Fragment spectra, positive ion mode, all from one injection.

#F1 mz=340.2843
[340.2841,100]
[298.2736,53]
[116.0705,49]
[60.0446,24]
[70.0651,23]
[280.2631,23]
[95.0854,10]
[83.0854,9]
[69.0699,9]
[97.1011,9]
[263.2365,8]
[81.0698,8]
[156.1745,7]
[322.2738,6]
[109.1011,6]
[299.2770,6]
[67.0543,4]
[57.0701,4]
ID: Ion formula C20H38NO3+; adduct and structure open. (p = 1.00). Observed at 7.6 min.
Peak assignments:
  340.2841 C20H38NO3+ (precursor)
  322.2738 C20H36NO2+ (H2O lost)
  298.2736 C18H36NO2+ (C2H2O lost)
  280.2631 C18H34NO+ (C2H4O2 lost)
  263.2365 C18H31O+ (C2H7NO2 lost)
  156.1745 C10H22N+ (C10H16O3 lost)
  116.0705 C5H10NO2+
  109.1011 C8H13+
  97.1011 C7H13+
  95.0854 C7H11+
  83.0854 C6H11+
  81.0698 C6H9+
  70.0651 C4H8N+
  69.0699 C5H9+
  67.0543 C5H7+
  60.0446 C2H6NO+
  57.0701 C4H9+

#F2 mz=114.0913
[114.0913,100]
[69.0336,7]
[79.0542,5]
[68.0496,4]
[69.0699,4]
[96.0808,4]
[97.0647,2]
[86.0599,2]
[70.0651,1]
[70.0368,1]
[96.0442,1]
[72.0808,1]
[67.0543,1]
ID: Ion formula C6H12NO+; adduct and structure open. (p = 1.00). Observed at 7.8 min.
Peak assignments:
  114.0913 C6H12NO+ (precursor)
  97.0647 C6H9O+ (NH3 lost)
  96.0808 C6H10N+ (H2O lost)
  86.0599 C4H8NO+ (C2H4 lost)
  79.0542 C6H7+ (H2O + NH3 lost)
  72.0808 C4H10N+ (C2H2O lost)
  70.0651 C4H8N+ (C2H4O lost)
  69.0699 C5H9+ (CH3NO lost)
  69.0336 C4H5O+ (C2H7N lost)
  68.0496 C4H6N+ (C2H6O lost)
  67.0543 C5H7+ (CH5NO lost)

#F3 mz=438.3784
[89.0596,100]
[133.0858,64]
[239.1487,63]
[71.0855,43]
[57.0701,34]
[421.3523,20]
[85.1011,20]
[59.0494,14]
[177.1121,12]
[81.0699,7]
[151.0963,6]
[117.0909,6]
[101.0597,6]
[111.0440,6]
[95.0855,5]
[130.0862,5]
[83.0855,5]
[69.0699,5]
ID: Likely formula C23H48O6 ([M+NH4]+, ion C23H52NO6+). (p = 0.96). Observed at 7.6 min.
Peak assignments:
  421.3523 C23H49O6+ (NH3 lost)
  239.1487 C10H23O6+ (C13H29N lost)
  151.0963 C6H15O4+
  117.0909 C6H13O2+
  111.0440 C6H7O2+
  101.0597 C5H9O2+
  95.0855 C7H11+
  85.1011 C6H13+
  83.0855 C6H11+
  81.0699 C6H9+
  71.0855 C5H11+
  69.0699 C5H9+
  59.0494 C3H7O+
  57.0701 C4H9+
Structure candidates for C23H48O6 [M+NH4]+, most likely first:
  2-[2-[2-[2-(2-tridecoxyethoxy)ethoxy]ethoxy]ethoxy]ethanol, CCCCCCCCCCCCCOCCOCCOCCOCCOCCO, p=0.30
  none of these, p=0.70

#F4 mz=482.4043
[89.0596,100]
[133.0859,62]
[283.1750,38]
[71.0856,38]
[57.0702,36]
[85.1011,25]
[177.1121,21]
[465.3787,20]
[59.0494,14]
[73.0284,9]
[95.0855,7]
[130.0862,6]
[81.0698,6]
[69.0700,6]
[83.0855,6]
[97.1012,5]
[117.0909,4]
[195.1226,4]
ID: Likely formula C25H52O7 ([M+NH4]+, ion C25H56NO7+). (p = 0.98). Observed at 7.5 min.
Peak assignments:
  465.3787 C25H53O7+ (NH3 lost)
  283.1750 C12H27O7+ (C13H29N lost)
  195.1226 C8H19O5+
  117.0909 C6H13O2+
  97.1012 C7H13+
  95.0855 C7H11+
  85.1011 C6H13+
  83.0855 C6H11+
  81.0698 C6H9+
  73.0284 C3H5O2+
  71.0856 C5H11+
  69.0700 C5H9+
  59.0494 C3H7O+
  57.0702 C4H9+
Structure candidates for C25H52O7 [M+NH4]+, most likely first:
  CCCCCCCCCCCCCOCCOCCOCCOCCOCCOCCO, p=0.30
  CC(C)CCCCCCCCCCOCCOCCOCCOCCOCCOCCO, p=0.11
  none of these, p=0.59

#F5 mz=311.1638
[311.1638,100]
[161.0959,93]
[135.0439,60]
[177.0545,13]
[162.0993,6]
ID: Putatively Avobenzone (C20H22O3, [M+H]+): COc1ccc(C(=O)CC(=O)c2ccc(C(C)(C)C)cc2)cc1. Observed at 7.9 min.
Peak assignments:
  311.1638 C20H23O3+ (precursor)
  177.0545 C10H9O3+ (*C(=O)CC(=O)c1ccc(OC)cc1)
  161.0959 C11H13O+ (*C(=O)c1ccc(C(C)(C)C)cc1)
  135.0439 C8H7O2+ methylenedioxybenzyl or methoxybenzoyl

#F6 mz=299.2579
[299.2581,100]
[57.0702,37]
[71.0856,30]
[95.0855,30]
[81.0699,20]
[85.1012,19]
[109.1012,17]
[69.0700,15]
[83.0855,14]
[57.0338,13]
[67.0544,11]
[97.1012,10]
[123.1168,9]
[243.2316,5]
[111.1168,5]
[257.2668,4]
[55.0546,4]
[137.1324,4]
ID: Ion formula C18H35O3+; adduct and structure open. (p = 1.00). Observed at 7.7 min.
Peak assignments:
  299.2581 C18H35O3+ (precursor)
  243.2316 C15H31O2+ (C3H4O lost)
  137.1324 C10H17+ (C8H18O3 lost)
  123.1168 C9H15+ (C9H20O3 lost)
  111.1168 C8H15+ (C10H20O3 lost)
  109.1012 C8H13+ (C10H22O3 lost)
  97.1012 C7H13+
  95.0855 C7H11+
  85.1012 C6H13+
  83.0855 C6H11+
  81.0699 C6H9+
  71.0856 C5H11+
  69.0700 C5H9+
  67.0544 C5H7+
  57.0702 C4H9+
  57.0338 C3H5O+
  55.0546 C4H7+

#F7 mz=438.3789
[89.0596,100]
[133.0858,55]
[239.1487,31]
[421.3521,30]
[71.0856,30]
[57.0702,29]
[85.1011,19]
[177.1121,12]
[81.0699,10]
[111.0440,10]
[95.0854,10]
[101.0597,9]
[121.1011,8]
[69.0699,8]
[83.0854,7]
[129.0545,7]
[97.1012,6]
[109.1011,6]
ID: Likely formula C23H48O6 ([M+NH4]+, ion C23H52NO6+). (p = 0.93). Observed at 7.8 min.
Peak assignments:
  421.3521 C23H49O6+ (NH3 lost)
  239.1487 C10H23O6+ (C13H29N lost)
  129.0545 C6H9O3+
  121.1011 C9H13+
  111.0440 C6H7O2+
  109.1011 C8H13+
  101.0597 C5H9O2+
  97.1012 C7H13+
  95.0854 C7H11+
  85.1011 C6H13+
  83.0854 C6H11+
  81.0699 C6H9+
  71.0856 C5H11+
  69.0699 C5H9+
  57.0702 C4H9+
Structure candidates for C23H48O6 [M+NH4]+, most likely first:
  2-[2-[2-[2-(2-tridecoxyethoxy)ethoxy]ethoxy]ethoxy]ethanol, CCCCCCCCCCCCCOCCOCCOCCOCCOCCO, p=0.30
  none of these, p=0.70

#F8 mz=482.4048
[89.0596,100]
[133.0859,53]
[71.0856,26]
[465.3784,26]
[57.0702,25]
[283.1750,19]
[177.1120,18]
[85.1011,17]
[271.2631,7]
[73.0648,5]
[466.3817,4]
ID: Likely formula C25H52O7 ([M+NH4]+, ion C25H56NO7+). (p = 0.98). Observed at 7.7 min.
Peak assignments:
  465.3784 C25H53O7+ (NH3 lost)
  283.1750 C12H27O7+ (C13H29N lost)
  85.1011 C6H13+
  73.0648 C4H9O+
  71.0856 C5H11+
  57.0702 C4H9+
Structure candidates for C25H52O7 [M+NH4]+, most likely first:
  CCCCCCCCCCCCCOCCOCCOCCOCCOCCOCCO, p=0.30
  CC(C)CCCCCCCCCCOCCOCCOCCOCCOCCOCCO, p=0.09
  none of these, p=0.61

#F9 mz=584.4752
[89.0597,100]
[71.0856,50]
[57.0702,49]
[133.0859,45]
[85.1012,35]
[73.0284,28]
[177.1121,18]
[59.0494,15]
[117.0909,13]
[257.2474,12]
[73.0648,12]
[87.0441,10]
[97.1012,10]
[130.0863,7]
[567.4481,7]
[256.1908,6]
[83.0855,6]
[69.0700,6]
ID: Likely formula C30H62O9 ([M+NH4]+, ion C30H66NO9+). Likely class: Organooxygen compounds. (p = 0.95). Observed at 7.8 min.
Peak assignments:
  567.4481 C30H63O9+ (NH3 lost)
  257.2474 C16H33O2+
  256.1908 C14H26NO3+
  177.1121 C8H17O4+
  133.0859 C6H13O3+
  117.0909 C6H13O2+
  97.1012 C7H13+
  89.0597 C4H9O2+
  87.0441 C4H7O2+
  85.1012 C6H13+
  83.0855 C6H11+
  73.0648 C4H9O+
  73.0284 C3H5O2+
  71.0856 C5H11+
  69.0700 C5H9+
  59.0494 C3H7O+
  57.0702 C4H9+
Structure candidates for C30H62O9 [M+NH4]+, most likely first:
  CCCCCCCCCCCCCCOCCOCCOCCOCCOCCOCCOCCOCCO, p=0.50
  none of these, p=0.50

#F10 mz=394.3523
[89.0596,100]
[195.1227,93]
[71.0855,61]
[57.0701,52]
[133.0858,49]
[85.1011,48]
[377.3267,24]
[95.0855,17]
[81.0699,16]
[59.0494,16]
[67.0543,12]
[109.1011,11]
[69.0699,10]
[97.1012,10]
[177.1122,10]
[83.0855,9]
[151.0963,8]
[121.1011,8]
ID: Likely formula C21H44O5 ([M+NH4]+, ion C21H48NO5+). (p = 0.96). Observed at 7.7 min.
Peak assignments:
  377.3267 C21H45O5+ (NH3 lost)
  195.1227 C8H19O5+ (C13H29N lost)
  151.0963 C6H15O4+
  121.1011 C9H13+
  109.1011 C8H13+
  97.1012 C7H13+
  95.0855 C7H11+
  85.1011 C6H13+
  83.0855 C6H11+
  81.0699 C6H9+
  71.0855 C5H11+
  69.0699 C5H9+
  67.0543 C5H7+
  59.0494 C3H7O+
  57.0701 C4H9+
Structure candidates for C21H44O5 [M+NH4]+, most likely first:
  2-[2-[2-(2-tridecoxyethoxy)ethoxy]ethoxy]ethanol, CCCCCCCCCCCCCOCCOCCOCCOCCO, p=0.30
  2-[2-[2-[2-(11-methyldodecoxy)ethoxy]ethoxy]ethoxy]ethanol, CC(C)CCCCCCCCCCOCCOCCOCCOCCO, p=0.05
  none of these, p=0.65

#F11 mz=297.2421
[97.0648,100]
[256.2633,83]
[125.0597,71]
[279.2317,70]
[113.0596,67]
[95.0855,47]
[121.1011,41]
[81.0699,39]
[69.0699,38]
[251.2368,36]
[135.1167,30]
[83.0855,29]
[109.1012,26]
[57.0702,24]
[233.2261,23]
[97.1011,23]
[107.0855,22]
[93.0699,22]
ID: Ion formula C18H33O3+; adduct and structure open. (p = 1.00). Observed at 7.6 min.
Peak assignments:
  279.2317 C18H31O2+ (H2O lost)
  251.2368 C17H31O+ (CH2O2 lost)
  233.2261 C17H29+ (CH2O2 + H2O lost)
  135.1167 C10H15+ (C8H18O3 lost)
  125.0597 C7H9O2+ (C11H24O lost)
  121.1011 C9H13+ (C9H20O3 lost)
  113.0596 C6H9O2+ (C12H24O lost)
  109.1012 C8H13+ (C10H20O3 lost)
  107.0855 C8H11+ (C10H22O3 lost)
  97.1011 C7H13+
  97.0648 C6H9O+
  95.0855 C7H11+
  93.0699 C7H9+
  83.0855 C6H11+
  81.0699 C6H9+
  69.0699 C5H9+
  57.0702 C4H9+

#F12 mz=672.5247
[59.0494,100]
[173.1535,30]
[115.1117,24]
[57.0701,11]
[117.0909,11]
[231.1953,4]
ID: Likely formula C34H70O11 ([M+NH4]+, ion C34H74NO11+). (p = 0.99). Observed at 7.5 min.
Peak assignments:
  231.1953 C13H27O3+
  173.1535 C10H21O2+
  117.0909 C6H13O2+
  115.1117 C7H15O+
  59.0494 C3H7O+
  57.0701 C4H9+
Structure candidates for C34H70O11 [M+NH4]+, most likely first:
  CCCCOC(C)COC(C)COC(C)COC(C)COC(C)COC(C)COC(C)COC(C)COC(C)COC(C)CO, p=0.20
  CCCCOCC(C)OCC(C)OCC(C)OCC(C)OCC(C)OCC(C)OCC(C)OCC(C)OCC(C)OCC(C)O (in silico), p=0.18
  none of these, p=0.62

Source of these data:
Source given for the study: built environment
Instrument: Q Exactive
Sample: setting: office building; extract: 50% ethanol; surface location: stair_handrail; method: C18 positive ESI Q Exactive Plus; material: metal surface swab
Study: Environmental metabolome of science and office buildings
Tags: built environment
MassIVE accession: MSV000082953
